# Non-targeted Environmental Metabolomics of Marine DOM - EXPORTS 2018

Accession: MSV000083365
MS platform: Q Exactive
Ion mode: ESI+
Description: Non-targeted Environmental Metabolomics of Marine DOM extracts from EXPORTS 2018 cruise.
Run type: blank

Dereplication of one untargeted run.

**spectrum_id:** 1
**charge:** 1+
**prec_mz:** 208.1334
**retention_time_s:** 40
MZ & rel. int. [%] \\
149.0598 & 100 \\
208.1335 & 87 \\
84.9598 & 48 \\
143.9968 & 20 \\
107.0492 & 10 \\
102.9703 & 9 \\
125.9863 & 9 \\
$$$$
Ion formula C12H18NO2+; adduct and structure open. Estimated probability 1.00.
Candidates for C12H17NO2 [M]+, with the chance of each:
  Phenylalanine betaine, C[N+](C)(C)C(Cc1ccccc1)C(=O)[O-] 0.12
  other 0.88

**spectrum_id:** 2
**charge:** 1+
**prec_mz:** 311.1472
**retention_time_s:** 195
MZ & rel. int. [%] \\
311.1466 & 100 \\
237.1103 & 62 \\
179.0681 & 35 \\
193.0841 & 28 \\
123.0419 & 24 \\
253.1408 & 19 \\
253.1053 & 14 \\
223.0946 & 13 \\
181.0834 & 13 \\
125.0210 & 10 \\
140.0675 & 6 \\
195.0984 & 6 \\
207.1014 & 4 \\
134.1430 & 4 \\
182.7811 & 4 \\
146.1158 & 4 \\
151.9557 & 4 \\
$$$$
C14H24NaO6+; most likely C14H24O6 as [M+Na]+. No structure assigned. Estimated probability 0.95.

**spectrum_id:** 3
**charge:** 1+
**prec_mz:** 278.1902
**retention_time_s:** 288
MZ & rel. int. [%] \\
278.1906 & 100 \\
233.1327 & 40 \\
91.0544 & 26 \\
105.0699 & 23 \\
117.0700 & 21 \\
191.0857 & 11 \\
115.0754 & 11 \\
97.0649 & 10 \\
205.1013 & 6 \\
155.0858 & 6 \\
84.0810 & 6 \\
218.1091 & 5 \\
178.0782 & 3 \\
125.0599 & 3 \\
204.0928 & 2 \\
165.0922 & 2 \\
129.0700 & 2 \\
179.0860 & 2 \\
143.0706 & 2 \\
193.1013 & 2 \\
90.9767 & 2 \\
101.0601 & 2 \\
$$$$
Ion formula C20H24N+; adduct and structure open. Estimated probability 1.00.

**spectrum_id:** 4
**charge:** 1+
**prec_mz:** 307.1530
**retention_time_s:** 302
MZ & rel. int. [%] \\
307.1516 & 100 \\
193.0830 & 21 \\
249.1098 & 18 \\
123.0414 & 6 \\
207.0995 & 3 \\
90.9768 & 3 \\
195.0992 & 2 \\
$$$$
C15H24NaO5+; most likely C15H24O5 as [M+Na]+. No structure assigned. Estimated probability 0.90.

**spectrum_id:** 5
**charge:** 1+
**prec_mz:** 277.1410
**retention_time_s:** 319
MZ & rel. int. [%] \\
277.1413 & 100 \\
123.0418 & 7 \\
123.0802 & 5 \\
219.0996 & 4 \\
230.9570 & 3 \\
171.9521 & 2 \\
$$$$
Ion formula C14H22NaO4+; adduct and structure open. Estimated probability 0.98.

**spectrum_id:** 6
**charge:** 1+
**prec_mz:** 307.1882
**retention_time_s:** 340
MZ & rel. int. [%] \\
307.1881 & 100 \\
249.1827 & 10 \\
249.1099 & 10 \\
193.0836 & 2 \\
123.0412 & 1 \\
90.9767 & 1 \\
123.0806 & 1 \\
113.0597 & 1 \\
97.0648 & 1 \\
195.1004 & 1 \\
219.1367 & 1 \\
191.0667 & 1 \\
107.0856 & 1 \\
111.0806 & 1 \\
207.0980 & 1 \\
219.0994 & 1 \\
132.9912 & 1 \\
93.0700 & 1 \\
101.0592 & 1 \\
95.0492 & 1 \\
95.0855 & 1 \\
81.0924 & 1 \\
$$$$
C16H28NaO4+; most likely C16H28O4 as [M+Na]+. No structure assigned. Another ion of the same compound would help confirm this. Estimated probability 0.91.

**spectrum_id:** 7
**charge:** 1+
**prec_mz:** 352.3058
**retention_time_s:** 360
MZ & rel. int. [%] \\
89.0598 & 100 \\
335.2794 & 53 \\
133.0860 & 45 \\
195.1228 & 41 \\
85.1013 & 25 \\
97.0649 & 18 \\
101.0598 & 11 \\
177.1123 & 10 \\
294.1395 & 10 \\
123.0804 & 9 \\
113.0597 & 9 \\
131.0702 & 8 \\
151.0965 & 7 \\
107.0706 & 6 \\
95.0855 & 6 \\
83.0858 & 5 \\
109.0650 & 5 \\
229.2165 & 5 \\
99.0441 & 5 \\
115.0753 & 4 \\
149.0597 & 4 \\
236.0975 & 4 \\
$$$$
C18H42NO5+; most likely C18H38O5 as [M+NH4]+. No structure assigned. Estimated probability 0.95.
Candidates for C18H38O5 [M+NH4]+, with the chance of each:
  2-[2-[2-(2-decoxyethoxy)ethoxy]ethoxy]ethanol, CCCCCCCCCCOCCOCCOCCOCCO 0.37
  2-[2-[2-[2-(8-methylnonoxy)ethoxy]ethoxy]ethoxy]ethanol, CC(C)CCCCCCCOCCOCCOCCOCCO 0.05
  other 0.58

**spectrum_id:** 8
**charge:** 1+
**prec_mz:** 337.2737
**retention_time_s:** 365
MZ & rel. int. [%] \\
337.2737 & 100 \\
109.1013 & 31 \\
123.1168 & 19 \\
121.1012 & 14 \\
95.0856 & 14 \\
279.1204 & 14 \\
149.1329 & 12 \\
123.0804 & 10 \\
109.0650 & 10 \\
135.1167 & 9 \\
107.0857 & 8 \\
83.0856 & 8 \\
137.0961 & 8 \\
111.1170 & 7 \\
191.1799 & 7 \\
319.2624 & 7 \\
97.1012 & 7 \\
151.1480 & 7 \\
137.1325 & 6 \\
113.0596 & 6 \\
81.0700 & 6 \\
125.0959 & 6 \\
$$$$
Ion formula C21H37O3+; adduct and structure open. Estimated probability 0.98.

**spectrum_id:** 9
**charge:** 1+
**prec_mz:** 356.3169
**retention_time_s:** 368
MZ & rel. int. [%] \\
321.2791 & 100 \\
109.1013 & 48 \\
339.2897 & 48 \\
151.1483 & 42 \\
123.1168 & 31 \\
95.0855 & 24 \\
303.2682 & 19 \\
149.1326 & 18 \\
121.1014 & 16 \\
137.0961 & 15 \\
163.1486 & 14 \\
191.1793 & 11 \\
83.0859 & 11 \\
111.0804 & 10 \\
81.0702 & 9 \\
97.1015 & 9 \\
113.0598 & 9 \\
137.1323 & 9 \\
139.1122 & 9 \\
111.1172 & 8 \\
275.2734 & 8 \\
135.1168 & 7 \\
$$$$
Fragment formulas: 321.2791 C21H37O2+, 109.1013 C8H13+. C21H42NO3+; most likely C21H38O3 as [M+NH4]+. No structure assigned. Estimated probability 0.98.

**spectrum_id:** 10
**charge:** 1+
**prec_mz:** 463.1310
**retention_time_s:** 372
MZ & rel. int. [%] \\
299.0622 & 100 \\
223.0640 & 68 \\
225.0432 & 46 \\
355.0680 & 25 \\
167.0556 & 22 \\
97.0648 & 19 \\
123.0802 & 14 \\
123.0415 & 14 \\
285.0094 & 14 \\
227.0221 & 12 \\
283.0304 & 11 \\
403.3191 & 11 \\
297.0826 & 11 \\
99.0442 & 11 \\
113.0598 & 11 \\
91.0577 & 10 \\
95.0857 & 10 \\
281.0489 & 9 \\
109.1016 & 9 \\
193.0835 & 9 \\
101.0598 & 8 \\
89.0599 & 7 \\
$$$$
Ion formula C23H22F3N2O3S+; adduct and structure open. Estimated probability 0.97.

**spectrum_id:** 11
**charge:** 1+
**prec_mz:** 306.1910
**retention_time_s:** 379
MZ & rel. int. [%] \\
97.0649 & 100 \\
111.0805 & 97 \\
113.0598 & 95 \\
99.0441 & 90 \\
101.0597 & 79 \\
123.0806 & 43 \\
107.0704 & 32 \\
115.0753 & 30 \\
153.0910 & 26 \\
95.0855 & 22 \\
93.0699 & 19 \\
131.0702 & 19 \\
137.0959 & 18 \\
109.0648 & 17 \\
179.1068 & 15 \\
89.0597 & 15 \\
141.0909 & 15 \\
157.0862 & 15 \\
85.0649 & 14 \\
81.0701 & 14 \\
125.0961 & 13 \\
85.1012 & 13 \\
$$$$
Fragments: 113.0598 C6H9O2+, 111.0805 C7H11O+, 107.0704 C4H11O3+, 101.0597 C5H9O2+, 99.0441 C5H7O2+, 97.0649 C6H9O+. Best ion formula, uncertain: C14H28NO6+. Estimated probability 0.83.

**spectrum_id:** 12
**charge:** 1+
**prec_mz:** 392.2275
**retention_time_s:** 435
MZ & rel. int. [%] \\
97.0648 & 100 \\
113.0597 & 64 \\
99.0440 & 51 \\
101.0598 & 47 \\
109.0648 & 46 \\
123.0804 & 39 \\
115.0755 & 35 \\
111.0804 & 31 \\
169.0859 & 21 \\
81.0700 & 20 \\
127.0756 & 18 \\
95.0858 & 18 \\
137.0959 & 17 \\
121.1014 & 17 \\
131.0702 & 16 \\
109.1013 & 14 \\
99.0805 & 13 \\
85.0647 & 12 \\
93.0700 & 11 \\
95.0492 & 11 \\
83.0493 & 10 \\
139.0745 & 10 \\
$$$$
C18H34NO8+; most likely C18H30O8 as [M+NH4]+. No structure assigned. Estimated probability 0.94.
Candidates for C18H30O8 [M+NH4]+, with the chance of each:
  CC(OCC1CO1)C(OCC1CO1)C(OCC1CO1)C(C)OCC1CO1 0.07
  C(OCC(COCC1CO1)C(COCC1CO1)COCC1CO1)C1CO1 0.04
  other 0.89

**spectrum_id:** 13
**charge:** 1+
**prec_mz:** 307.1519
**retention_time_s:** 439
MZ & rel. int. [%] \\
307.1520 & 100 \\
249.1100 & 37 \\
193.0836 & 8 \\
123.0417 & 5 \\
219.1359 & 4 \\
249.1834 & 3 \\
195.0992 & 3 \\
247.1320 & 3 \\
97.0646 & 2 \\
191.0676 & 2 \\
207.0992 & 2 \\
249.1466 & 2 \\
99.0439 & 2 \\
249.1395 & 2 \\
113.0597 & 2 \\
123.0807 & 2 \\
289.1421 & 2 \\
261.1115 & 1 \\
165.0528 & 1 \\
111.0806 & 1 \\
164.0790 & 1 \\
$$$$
Peaks explained: 249.1100 C12H18NaO4+, 219.1359 C12H20NaO2+, 191.0676 C9H12NaO3+, 97.0646 C6H9O+. C15H24NaO5+; most likely C15H24O5 as [M+Na]+. No structure assigned. Estimated probability 0.90.
